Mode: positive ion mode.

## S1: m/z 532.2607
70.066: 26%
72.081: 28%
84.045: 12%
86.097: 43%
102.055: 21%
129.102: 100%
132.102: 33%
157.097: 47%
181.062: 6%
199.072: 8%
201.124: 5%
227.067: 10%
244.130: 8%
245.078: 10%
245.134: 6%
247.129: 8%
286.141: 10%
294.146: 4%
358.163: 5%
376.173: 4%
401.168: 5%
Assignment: C22H38N5O10+; most likely C22H37N5O10 as [M+H]+. No structure assigned. RT = 3.7 min.
Ranked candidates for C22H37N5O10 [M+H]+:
CC(C)CC(NC(=O)C(CC(=O)O)NC(=O)C(CCC(=O)O)NC(=O)C(NC(=O)CN)C(C)C)C(=O)O (in silico): 17%
not listed: 83%
Annotated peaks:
m/z 376.173 C15H26N3O8+
m/z 294.146 C14H20N3O4+
m/z 286.141 C12H20N3O5+
m/z 247.129 C10H19N2O5+
m/z 245.134 C19H17+
m/z 244.130 C10H18N3O4+
m/z 227.067 C9H11N2O5+
m/z 201.124 C9H17N2O3+
m/z 199.072 C8H11N2O4+
m/z 181.062 C8H9N2O3+
m/z 157.097 C7H13N2O2+
m/z 132.102 C6H14NO2+
m/z 129.102 C6H13N2O+
m/z 102.055 C4H8NO2+
m/z 86.097 C5H12N+
m/z 84.045 C4H6NO+
m/z 72.081 C4H10N+
m/z 70.066 C4H8N+

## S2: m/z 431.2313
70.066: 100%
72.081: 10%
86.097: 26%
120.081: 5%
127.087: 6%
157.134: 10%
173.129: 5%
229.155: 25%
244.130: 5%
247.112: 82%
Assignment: C19H35N4O5S+; most likely C19H34N4O5S as [M+H]+. No structure assigned. RT = 3.9 min.
Annotated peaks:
m/z 247.112 C10H19N2O3S+
m/z 244.130 C10H18N3O4+
m/z 229.155 C11H21N2O3+
m/z 173.129 C8H17N2O2+
m/z 157.134 C8H17N2O+
m/z 127.087 C6H11N2O+
m/z 120.081 C8H10N+
m/z 86.097 C5H12N+
m/z 72.081 C4H10N+
m/z 70.066 C4H8N+

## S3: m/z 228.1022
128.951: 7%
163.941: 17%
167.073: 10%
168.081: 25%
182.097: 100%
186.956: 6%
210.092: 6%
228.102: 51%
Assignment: Ion formula C14H14NO2+; adduct and structure open. RT = 4.0 min.
Ranked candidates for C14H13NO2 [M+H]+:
5-(1H-indol-3-yl)-3-methylpenta-2,4-dienoic acid, CC(C=Cc1c[nH]c2ccccc12)=CC(=O)O: 10%
3,3a,4,5,10,10b-hexahydrofuro[2,3-a]carbazol-2-one, O=C1CC2CCc3c([nH]c4ccccc34)C2O1: 3%
not listed: 87%
Annotated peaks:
m/z 228.102 precursor
m/z 210.092 C14H12NO+
m/z 182.097 C13H12N+
m/z 168.081 C12H10N+

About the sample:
Acquired on: Q Exactive
Setting: anaerobic culture
Time: 120 h
Method: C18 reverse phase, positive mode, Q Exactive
Extract: methanol-water (1:1)
Run type: medium control
Medium: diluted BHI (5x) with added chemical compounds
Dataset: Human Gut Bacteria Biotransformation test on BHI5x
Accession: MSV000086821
